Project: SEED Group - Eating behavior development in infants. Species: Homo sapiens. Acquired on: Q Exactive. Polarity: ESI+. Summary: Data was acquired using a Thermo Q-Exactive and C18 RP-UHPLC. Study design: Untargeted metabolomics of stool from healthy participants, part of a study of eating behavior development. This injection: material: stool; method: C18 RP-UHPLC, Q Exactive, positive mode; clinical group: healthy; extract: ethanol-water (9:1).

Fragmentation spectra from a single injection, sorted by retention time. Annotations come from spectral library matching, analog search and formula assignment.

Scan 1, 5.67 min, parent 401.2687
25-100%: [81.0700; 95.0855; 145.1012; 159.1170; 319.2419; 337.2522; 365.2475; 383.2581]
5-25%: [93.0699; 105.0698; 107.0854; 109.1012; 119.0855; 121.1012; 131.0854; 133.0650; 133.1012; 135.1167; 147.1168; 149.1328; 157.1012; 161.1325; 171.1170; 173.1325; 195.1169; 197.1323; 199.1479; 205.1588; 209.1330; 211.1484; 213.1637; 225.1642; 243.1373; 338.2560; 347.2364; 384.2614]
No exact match. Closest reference: Gitoxigenin, CC12CCC(O)CC1CCC1C2CCC2(C)C(C3=CC(=O)OC3)C(O)CC12O ([M+H-H2O]+ 373.2373), shifted by +28.0313 (+C2H4). Ion formula C25H37O4+. The scaffold is a hypothesis.
Fragment ions: 383.2581 C25H35O3+ loss of H2O | 365.2475 C25H33O2+ loss of 2 H2O | 347.2364 C25H31O+ loss of 3 H2O | 337.2522 C24H33O+ loss of CH2O2 + H2O | 319.2419 C24H31+ loss of CH6O4 | 225.1642 C17H21+ loss of C8H16O4 | 213.1637 C16H21+ loss of C9H16O4 | 211.1484 C16H19+ loss of C9H18O4 | 209.1330 C16H17+ loss of C9H20O4 | 199.1479 C15H19+ | 197.1323 C15H17+ | 195.1169 C15H15+ | 173.1325 C13H17+ | 171.1170 C13H15+ | 161.1325 C12H17+ | 159.1170 C12H15+ | 157.1012 C12H13+ | 149.1328 C11H17+ | 147.1168 C11H15+ | 145.1012 C11H13+ | 135.1167 C10H15+ | 131.0854 C10H11+ | 121.1012 C9H13+ | 119.0855 C9H11+ | 109.1012 C8H13+ | 107.0854 C8H11+ | 105.0698 C8H9+ | 95.0855 C7H11+ | 93.0699 C7H9+ | 81.0700 C6H9+

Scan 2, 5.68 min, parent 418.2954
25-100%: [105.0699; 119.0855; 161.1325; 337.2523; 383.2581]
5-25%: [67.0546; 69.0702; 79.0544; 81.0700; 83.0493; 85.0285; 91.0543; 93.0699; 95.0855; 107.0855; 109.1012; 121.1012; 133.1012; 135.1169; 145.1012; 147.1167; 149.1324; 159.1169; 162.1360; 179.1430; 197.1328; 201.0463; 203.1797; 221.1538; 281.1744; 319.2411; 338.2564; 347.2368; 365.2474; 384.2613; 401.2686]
The ion is C25H40NO4+. Estimated probability 0.98.
Fragment ions: 401.2686 C25H37O4+ loss of NH3 | 383.2581 C25H35O3+ loss of H2O + NH3 | 365.2474 C25H33O2+ loss of 2 H2O + NH3 | 347.2368 C25H31O+ loss of H9NO3 | 337.2523 C24H33O+ loss of CH7NO3 | 319.2411 C24H31+ loss of CH9NO4 | 281.1744 C16H25O4+ loss of C9H15N | 221.1538 C14H21O2+ loss of C11H19NO2 | 203.1797 C15H23+ | 197.1328 C15H17+ | 179.1430 C12H19O+ | 161.1325 C12H17+ | 159.1169 C12H15+ | 149.1324 C11H17+ | 147.1167 C11H15+ | 145.1012 C11H13+ | 135.1169 C10H15+ | 121.1012 C9H13+ | 119.0855 C9H11+ | 109.1012 C8H13+ | 107.0855 C8H11+ | 105.0699 C8H9+ | 95.0855 C7H11+ | 93.0699 C7H9+ | 91.0543 C7H7+ | 85.0285 C4H5O2+ | 83.0493 C5H7O+ | 81.0700 C6H9+ | 79.0544 C6H7+ | 69.0702 C5H9+ | 67.0546 C5H7+

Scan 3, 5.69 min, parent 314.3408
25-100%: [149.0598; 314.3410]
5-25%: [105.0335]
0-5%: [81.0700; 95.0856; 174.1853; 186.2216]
Unknown.

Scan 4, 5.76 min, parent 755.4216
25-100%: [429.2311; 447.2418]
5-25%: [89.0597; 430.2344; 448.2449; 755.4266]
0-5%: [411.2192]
Unassigned.

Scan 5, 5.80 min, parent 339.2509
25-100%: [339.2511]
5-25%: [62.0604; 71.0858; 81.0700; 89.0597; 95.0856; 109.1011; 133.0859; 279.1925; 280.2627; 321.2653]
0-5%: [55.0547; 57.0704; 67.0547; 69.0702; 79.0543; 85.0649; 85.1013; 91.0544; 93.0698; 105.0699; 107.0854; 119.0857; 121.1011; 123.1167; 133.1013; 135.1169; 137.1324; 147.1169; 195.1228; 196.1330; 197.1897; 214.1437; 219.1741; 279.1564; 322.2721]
Likely formula C18H36O4 ([M+Na]+, ion C18H36NaO4+). Estimated probability 0.94.
Fragment ions: 339.2511 C18H36NaO4+ precursor | 279.1925 C15H28NaO3+ loss of C3H8O | 219.1741 C15H23O+ loss of C3H13NaO3 | 197.1897 C13H25O+ loss of C5H11NaO3 | 147.1169 C11H15+ loss of C7H21NaO4 | 137.1324 C10H17+ | 135.1169 C10H15+ | 123.1167 C9H15+ | 121.1011 C9H13+ | 119.0857 C9H11+ | 109.1011 C8H13+ | 107.0854 C8H11+ | 105.0699 C8H9+ | 95.0856 C7H11+ | 93.0698 C7H9+ | 91.0544 C7H7+ | 85.1013 C6H13+ | 85.0649 C5H9O+ | 81.0700 C6H9+ | 79.0543 C6H7+ | 71.0858 C5H11+ | 69.0702 C5H9+ | 67.0547 C5H7+ | 57.0704 C4H9+ | 55.0547 C4H7+

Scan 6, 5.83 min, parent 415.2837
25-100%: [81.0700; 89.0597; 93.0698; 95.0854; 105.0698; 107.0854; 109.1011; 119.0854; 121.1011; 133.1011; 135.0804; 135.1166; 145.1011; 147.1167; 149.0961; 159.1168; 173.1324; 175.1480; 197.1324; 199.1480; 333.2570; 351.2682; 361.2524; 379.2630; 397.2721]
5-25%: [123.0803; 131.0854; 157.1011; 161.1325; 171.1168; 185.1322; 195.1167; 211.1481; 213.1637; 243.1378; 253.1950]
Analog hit: Gitoxigenin | CC12CCC(O)CC1CCC1C2CCC2(C)C(C3=CC(=O)OC3)C(O)CC12O | [M+H-H2O]+ | delta +42.0470 | +C3H6. Ion formula C26H39O4+. The scaffold is a hypothesis.
Fragment ions: 397.2721 C26H37O3+ loss of H2O | 379.2630 C26H35O2+ loss of 2 H2O | 361.2524 C26H33O+ loss of 3 H2O | 351.2682 C25H35O+ loss of CH2O2 + H2O | 333.2570 C25H33+ loss of CH6O4 | 253.1950 C19H25+ loss of C7H14O4 | 213.1637 C16H21+ | 211.1481 C16H19+ | 199.1480 C15H19+ | 197.1324 C15H17+ | 195.1167 C15H15+ | 185.1322 C14H17+ | 175.1480 C13H19+ | 173.1324 C13H17+ | 171.1168 C13H15+ | 161.1325 C12H17+ | 159.1168 C12H15+ | 157.1011 C12H13+ | 147.1167 C11H15+ | 145.1011 C11H13+ | 135.1166 C10H15+ | 131.0854 C10H11+ | 123.0803 C8H11O+ | 121.1011 C9H13+ | 119.0854 C9H11+ | 109.1011 C8H13+ | 107.0854 C8H11+ | 105.0698 C8H9+ | 95.0854 C7H11+ | 93.0698 C7H9+ | 81.0700 C6H9+

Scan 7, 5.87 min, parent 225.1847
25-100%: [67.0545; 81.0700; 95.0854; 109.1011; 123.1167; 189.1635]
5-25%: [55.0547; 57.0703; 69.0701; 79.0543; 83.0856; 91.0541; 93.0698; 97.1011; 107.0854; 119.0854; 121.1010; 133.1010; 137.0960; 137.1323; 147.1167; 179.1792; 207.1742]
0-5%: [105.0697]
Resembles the [M+H-H2O]+ spectrum of FA 18:2;O (m/z 279.2319); the precursor differs by -C4H6. That gives C14H25O2+. Treat the relationship as a lead only.
Fragment ions: 207.1742 C14H23O+ loss of H2O | 189.1635 C14H21+ loss of 2 H2O | 147.1167 C11H15+ loss of C3H10O2 | 137.1323 C10H17+ loss of C4H8O2 | 137.0960 C9H13O+ loss of C5H12O | 123.1167 C9H15+ loss of C5H10O2 | 121.1010 C9H13+ loss of C5H12O2 | 119.0854 C9H11+ loss of C5H14O2 | 109.1011 C8H13+ loss of C6H12O2 | 107.0854 C8H11+ loss of C6H14O2 | 105.0697 C8H9+ loss of C6H16O2 | 97.1011 C7H13+ loss of C7H12O2 | 95.0854 C7H11+ loss of C7H14O2 | 93.0698 C7H9+ loss of C7H16O2 | 91.0541 C7H7+ loss of C7H18O2 | 83.0856 C6H11+ loss of C8H14O2 | 81.0700 C6H9+ loss of C8H16O2 | 79.0543 C6H7+ loss of C8H18O2 | 69.0701 C5H9+ loss of C9H16O2 | 67.0545 C5H7+ loss of C9H18O2 | 57.0703 C4H9+ loss of C10H16O2 | 55.0547 C4H7+ loss of C10H18O2

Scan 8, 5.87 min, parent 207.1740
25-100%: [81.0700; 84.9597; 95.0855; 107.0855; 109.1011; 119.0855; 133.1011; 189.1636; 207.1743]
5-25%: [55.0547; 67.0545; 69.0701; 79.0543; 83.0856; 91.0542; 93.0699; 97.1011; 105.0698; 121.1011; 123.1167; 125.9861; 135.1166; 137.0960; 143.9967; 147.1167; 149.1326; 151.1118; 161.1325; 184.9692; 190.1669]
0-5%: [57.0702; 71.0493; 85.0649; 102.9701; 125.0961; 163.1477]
The ion is C14H23O+. Estimated probability 1.00.
Fragment ions: 207.1743 C14H23O+ precursor | 189.1636 C14H21+ loss of H2O | 163.1477 C12H19+ loss of C2H4O | 161.1325 C12H17+ loss of C2H6O | 151.1118 C10H15O+ loss of C4H8 | 149.1326 C11H17+ loss of C3H6O | 147.1167 C11H15+ loss of C3H8O | 137.0960 C9H13O+ loss of C5H10 | 135.1166 C10H15+ loss of C4H8O | 125.0961 C8H13O+ loss of C6H10 | 123.1167 C9H15+ loss of C5H8O | 121.1011 C9H13+ loss of C5H10O | 119.0855 C9H11+ loss of C5H12O | 109.1011 C8H13+ loss of C6H10O | 107.0855 C8H11+ loss of C6H12O | 105.0698 C8H9+ loss of C6H14O | 97.1011 C7H13+ loss of C7H10O | 95.0855 C7H11+ loss of C7H12O | 93.0699 C7H9+ loss of C7H14O | 91.0542 C7H7+ loss of C7H16O | 85.0649 C5H9O+ loss of C9H14 | 83.0856 C6H11+ loss of C8H12O | 81.0700 C6H9+ loss of C8H14O | 79.0543 C6H7+ loss of C8H16O | 71.0493 C4H7O+ loss of C10H16 | 69.0701 C5H9+ loss of C9H14O | 67.0545 C5H7+ loss of C9H16O | 57.0702 C4H9+ loss of C10H14O | 55.0547 C4H7+ loss of C10H16O

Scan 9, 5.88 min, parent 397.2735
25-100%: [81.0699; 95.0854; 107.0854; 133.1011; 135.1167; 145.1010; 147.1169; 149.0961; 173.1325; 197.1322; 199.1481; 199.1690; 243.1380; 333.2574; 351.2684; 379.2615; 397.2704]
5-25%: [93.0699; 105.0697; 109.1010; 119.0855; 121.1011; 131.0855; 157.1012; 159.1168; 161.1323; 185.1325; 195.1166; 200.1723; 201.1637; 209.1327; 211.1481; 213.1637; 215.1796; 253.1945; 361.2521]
The ion is C26H37O3+. Estimated probability 0.99. Co-elutes with 6, which gives this ion as a fragment: possibly formed in the source.
Fragment ions: 397.2704 C26H37O3+ precursor | 379.2615 C26H35O2+ loss of H2O | 361.2521 C26H33O+ loss of 2 H2O | 351.2684 C25H35O+ loss of CH2O2 | 333.2574 C25H33+ loss of CH2O2 + H2O | 253.1945 C19H25+ loss of C7H12O3 | 243.1380 C16H19O2+ loss of C10H18O | 215.1796 C16H23+ loss of C10H14O3 | 213.1637 C16H21+ loss of C10H16O3 | 211.1481 C16H19+ loss of C10H18O3 | 209.1327 C16H17+ loss of C10H20O3 | 201.1637 C15H21+ loss of C11H16O3 | 199.1690 C12H23O2+ loss of C14H14O | 199.1481 C15H19+ loss of C11H18O3 | 197.1322 C15H17+ | 195.1166 C15H15+ | 185.1325 C14H17+ | 173.1325 C13H17+ | 161.1323 C12H17+ | 159.1168 C12H15+ | 157.1012 C12H13+ | 149.0961 C10H13O+ | 147.1169 C11H15+ | 145.1010 C11H13+ | 135.1167 C10H15+ | 131.0855 C10H11+ | 121.1011 C9H13+ | 119.0855 C9H11+ | 109.1010 C8H13+ | 107.0854 C8H11+ | 105.0697 C8H9+ | 95.0854 C7H11+ | 93.0699 C7H9+ | 81.0699 C6H9+

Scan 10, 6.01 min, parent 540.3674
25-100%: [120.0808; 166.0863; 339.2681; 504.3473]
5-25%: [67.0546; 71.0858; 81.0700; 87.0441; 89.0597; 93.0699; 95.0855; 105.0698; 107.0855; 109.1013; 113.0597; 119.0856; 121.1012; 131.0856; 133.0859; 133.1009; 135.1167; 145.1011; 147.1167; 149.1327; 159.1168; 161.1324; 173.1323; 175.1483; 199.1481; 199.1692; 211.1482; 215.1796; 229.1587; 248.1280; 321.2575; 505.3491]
[M+H]+, C33H49NO5, CC(CCC(=O)NC(Cc1ccccc1)C(=O)O)C1CCC2C3CCC4CC(O)CCC4(C)C3CC(O)C12C, Phe-DCA [level 2] Alternative with the same formula: Phenylalanine conjugated chenodeoxycholic acid (CC(CCC(=O)NC(Cc1ccccc1)C(=O)O)C1CCC2C3C(O)CC4CC(O)CCC4(C)C3CCC12C).
Fragment ions: 504.3473 C33H46NO3+ loss of 2 H2O | 339.2681 C24H35O+ | 321.2575 C24H33+ | 248.1280 C14H18NO3+ | 229.1587 C16H21O+ | 215.1796 C16H23+ | 211.1482 C16H19+ | 199.1481 C15H19+ | 175.1483 C13H19+ | 173.1323 C13H17+ | 166.0863 C9H12NO2+ | 161.1324 C12H17+ | 159.1168 C12H15+ | 149.1327 C11H17+ | 147.1167 C11H15+ | 145.1011 C11H13+ | 135.1167 C10H15+ | 131.0856 C10H11+ | 121.1012 C9H13+ | 120.0808 C8H10N+ | 119.0856 C9H11+ | 109.1013 C8H13+ | 107.0855 C8H11+ | 105.0698 C8H9+ | 95.0855 C7H11+ | 93.0699 C7H9+ | 81.0700 C6H9+

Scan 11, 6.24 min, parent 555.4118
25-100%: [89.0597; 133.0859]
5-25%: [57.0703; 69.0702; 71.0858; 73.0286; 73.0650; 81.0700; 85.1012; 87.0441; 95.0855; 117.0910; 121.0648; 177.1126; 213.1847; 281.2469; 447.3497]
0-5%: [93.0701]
Likely formula C28H58O10 ([M+H]+, ion C28H59O10+). Likely class: Organooxygen compounds. Estimated probability 0.94.
Structure candidates for C28H58O10 [M+H]+, most likely first: CCCCCCCCCCOCCOCCOCCOCCOCCOCCOCCOCCOCCO: 0.52 | CC(C)CCCCCCCOCCOCCOCCOCCOCCOCCOCCOCCOCCO: 0.06 | something else: 0.42
Fragment ions: 281.2469 C18H33O2+ | 213.1847 C13H25O2+ | 177.1126 C8H17O4+ | 121.0648 C8H9O+ | 117.0910 C6H13O2+ | 95.0855 C7H11+ | 93.0701 C7H9+ | 89.0597 C4H9O2+ | 87.0441 C4H7O2+ | 85.1012 C6H13+ | 81.0700 C6H9+ | 73.0650 C4H9O+ | 73.0286 C3H5O2+ | 71.0858 C5H11+ | 69.0702 C5H9+ | 57.0703 C4H9+

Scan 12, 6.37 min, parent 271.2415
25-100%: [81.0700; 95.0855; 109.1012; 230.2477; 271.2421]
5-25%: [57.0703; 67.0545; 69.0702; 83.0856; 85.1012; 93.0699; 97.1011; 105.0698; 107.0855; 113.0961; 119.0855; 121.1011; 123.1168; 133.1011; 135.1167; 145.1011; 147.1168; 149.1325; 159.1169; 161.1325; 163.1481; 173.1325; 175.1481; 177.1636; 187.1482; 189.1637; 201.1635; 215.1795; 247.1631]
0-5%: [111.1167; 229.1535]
The ion is C20H31+. Estimated probability 1.00.
Fragment ions: 271.2421 C20H31+ precursor | 215.1795 C16H23+ loss of C4H8 | 201.1635 C15H21+ loss of C5H10 | 189.1637 C14H21+ loss of C6H10 | 187.1482 C14H19+ loss of C6H12 | 177.1636 C13H21+ loss of C7H10 | 175.1481 C13H19+ loss of C7H12 | 173.1325 C13H17+ loss of C7H14 | 163.1481 C12H19+ loss of C8H12 | 161.1325 C12H17+ loss of C8H14 | 159.1169 C12H15+ loss of C8H16 | 149.1325 C11H17+ loss of C9H14 | 147.1168 C11H15+ loss of C9H16 | 145.1011 C11H13+ loss of C9H18 | 135.1167 C10H15+ loss of C10H16 | 123.1168 C9H15+ loss of C11H16 | 121.1011 C9H13+ loss of C11H18 | 119.0855 C9H11+ loss of C11H20 | 111.1167 C8H15+ loss of C12H16 | 109.1012 C8H13+ loss of C12H18 | 107.0855 C8H11+ loss of C12H20 | 105.0698 C8H9+ loss of C12H22 | 97.1011 C7H13+ loss of C13H18 | 95.0855 C7H11+ loss of C13H20 | 93.0699 C7H9+ loss of C13H22 | 85.1012 C6H13+ loss of C14H18 | 83.0856 C6H11+ loss of C14H20 | 81.0700 C6H9+ loss of C14H22 | 69.0702 C5H9+ | 67.0545 C5H7+ | 57.0703 C4H9+

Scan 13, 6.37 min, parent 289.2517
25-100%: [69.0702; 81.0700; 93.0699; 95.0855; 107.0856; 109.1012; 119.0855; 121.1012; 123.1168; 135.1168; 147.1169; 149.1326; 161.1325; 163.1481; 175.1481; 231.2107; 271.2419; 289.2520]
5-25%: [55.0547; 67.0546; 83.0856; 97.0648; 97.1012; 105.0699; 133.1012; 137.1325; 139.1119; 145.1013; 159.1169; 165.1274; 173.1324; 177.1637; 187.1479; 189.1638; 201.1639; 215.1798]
The ion is C20H33O+. Estimated probability 1.00.
Fragment ions: 289.2520 C20H33O+ precursor | 271.2419 C20H31+ loss of H2O | 231.2107 C17H27+ loss of C3H6O | 215.1798 C16H23+ loss of C4H10O | 201.1639 C15H21+ loss of C5H12O | 189.1638 C14H21+ loss of C6H12O | 187.1479 C14H19+ loss of C6H14O | 177.1637 C13H21+ loss of C7H12O | 175.1481 C13H19+ loss of C7H14O | 173.1324 C13H17+ loss of C7H16O | 165.1274 C11H17O+ loss of C9H16 | 163.1481 C12H19+ loss of C8H14O | 161.1325 C12H17+ loss of C8H16O | 159.1169 C12H15+ loss of C8H18O | 149.1326 C11H17+ loss of C9H16O | 147.1169 C11H15+ loss of C9H18O | 145.1013 C11H13+ loss of C9H20O | 139.1119 C9H15O+ loss of C11H18 | 137.1325 C10H17+ loss of C10H16O | 135.1168 C10H15+ loss of C10H18O | 123.1168 C9H15+ loss of C11H18O | 121.1012 C9H13+ loss of C11H20O | 119.0855 C9H11+ loss of C11H22O | 109.1012 C8H13+ loss of C12H20O | 107.0856 C8H11+ loss of C12H22O | 105.0699 C8H9+ loss of C12H24O | 97.1012 C7H13+ loss of C13H20O | 97.0648 C6H9O+ loss of C14H24 | 95.0855 C7H11+ loss of C13H22O | 93.0699 C7H9+ loss of C13H24O | 83.0856 C6H11+ | 81.0700 C6H9+ | 69.0702 C5H9+ | 67.0546 C5H7+ | 55.0547 C4H7+

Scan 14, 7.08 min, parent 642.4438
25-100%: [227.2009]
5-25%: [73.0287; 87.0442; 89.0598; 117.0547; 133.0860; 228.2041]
Likely formula C31H60O12 ([M+NH4]+, ion C31H64NO12+). Likely class: Carboxylic acids and derivatives. Estimated probability 0.99.
Structure candidates for C31H60O12 [M+NH4]+, most likely first: CCCCCCCCCCCC(=O)OCCOCCOCCOCCOCCOCCOCCOCCOCCC(=O)O: 0.49 | CCCCCCCCCCCC(=O)OCCOCCOCCOCCOCCOCCOCCOCCOCC(=O)OC: 0.25 | something else: 0.26
Fragment ions: 227.2009 C14H27O2+ | 117.0547 C5H9O3+ | 89.0598 C4H9O2+ | 87.0442 C4H7O2+ | 73.0287 C3H5O2+

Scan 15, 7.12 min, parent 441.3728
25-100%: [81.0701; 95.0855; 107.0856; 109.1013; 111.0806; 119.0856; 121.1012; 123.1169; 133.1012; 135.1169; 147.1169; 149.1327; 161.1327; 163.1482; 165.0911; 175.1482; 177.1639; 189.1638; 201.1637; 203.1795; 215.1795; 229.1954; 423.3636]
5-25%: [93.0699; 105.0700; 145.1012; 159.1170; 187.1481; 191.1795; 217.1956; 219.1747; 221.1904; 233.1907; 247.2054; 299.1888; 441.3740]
C30H48O2, seen as [M+H]+. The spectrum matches Soyaspongenol C, CC1(C)C=CC2(C)CCC3(C)C(=CCC4C5(C)CCC(O)C(C)(CO)C5CCC43C)C2C1 (MSI level 2). Class: Prenol lipids.
Fragment ions: 441.3740 C30H49O2+ precursor | 423.3636 C30H47O+ loss of H2O | 247.2054 C17H27O+ loss of C13H22O | 233.1907 C16H25O+ | 229.1954 C17H25+ | 221.1904 C15H25O+ | 219.1747 C15H23O+ | 217.1956 C16H25+ | 215.1795 C16H23+ | 203.1795 C15H23+ | 201.1637 C15H21+ | 191.1795 C14H23+ | 189.1638 C14H21+ | 187.1481 C14H19+ | 177.1639 C13H21+ | 175.1482 C13H19+ | 163.1482 C12H19+ | 161.1327 C12H17+ | 159.1170 C12H15+ | 149.1327 C11H17+ | 147.1169 C11H15+ | 145.1012 C11H13+ | 135.1169 C10H15+ | 123.1169 C9H15+ | 121.1012 C9H13+ | 119.0856 C9H11+ | 111.0806 C7H11O+ | 109.1013 C8H13+ | 107.0856 C8H11+ | 105.0700 C8H9+ | 95.0855 C7H11+ | 93.0699 C7H9+ | 81.0701 C6H9+

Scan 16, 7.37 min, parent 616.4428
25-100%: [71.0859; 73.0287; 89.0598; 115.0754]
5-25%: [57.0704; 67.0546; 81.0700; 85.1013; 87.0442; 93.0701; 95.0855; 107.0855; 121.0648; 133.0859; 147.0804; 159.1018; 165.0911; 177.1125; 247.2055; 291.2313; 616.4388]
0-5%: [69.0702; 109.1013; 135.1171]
Formula only (level 4): ion C33H62NO9+; adduct uncertain.
Fragment ions: 616.4388 C33H62NO9+ precursor | 291.2313 C19H31O2+ | 247.2055 C17H27O+ | 165.0911 C10H13O2+ | 159.1018 C8H15O3+ | 147.0804 C10H11O+ | 135.1171 C10H15+ | 121.0648 C8H9O+ | 115.0754 C6H11O2+ | 109.1013 C8H13+ | 107.0855 C8H11+ | 95.0855 C7H11+ | 93.0701 C7H9+ | 87.0442 C4H7O2+ | 85.1013 C6H13+ | 81.0700 C6H9+ | 73.0287 C3H5O2+ | 71.0859 C5H11+ | 69.0702 C5H9+ | 67.0546 C5H7+ | 57.0704 C4H9+

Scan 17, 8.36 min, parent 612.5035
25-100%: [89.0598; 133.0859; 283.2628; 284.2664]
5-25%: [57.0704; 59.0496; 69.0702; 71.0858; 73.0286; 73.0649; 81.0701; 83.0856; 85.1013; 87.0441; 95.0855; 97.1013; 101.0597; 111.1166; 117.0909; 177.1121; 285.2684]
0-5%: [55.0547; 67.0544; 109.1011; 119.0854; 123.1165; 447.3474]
Likely formula C32H66O9 ([M+NH4]+, ion C32H70NO9+). Estimated probability 0.92.
Structure candidates for C32H66O9 [M+NH4]+, most likely first: CCCCCCCCCCCCCCCCOCCOCCOCCOCCOCCOCCOCCOCCO: 0.43 | something else: 0.57
Fragment ions: 283.2628 C18H35O2+ | 123.1165 C9H15+ | 119.0854 C9H11+ | 117.0909 C6H13O2+ | 111.1166 C8H15+ | 109.1011 C8H13+ | 101.0597 C5H9O2+ | 97.1013 C7H13+ | 95.0855 C7H11+ | 87.0441 C4H7O2+ | 85.1013 C6H13+ | 83.0856 C6H11+ | 81.0701 C6H9+ | 73.0649 C4H9O+ | 73.0286 C3H5O2+ | 71.0858 C5H11+ | 69.0702 C5H9+ | 67.0544 C5H7+ | 59.0496 C3H7O+ | 57.0704 C4H9+ | 55.0547 C4H7+
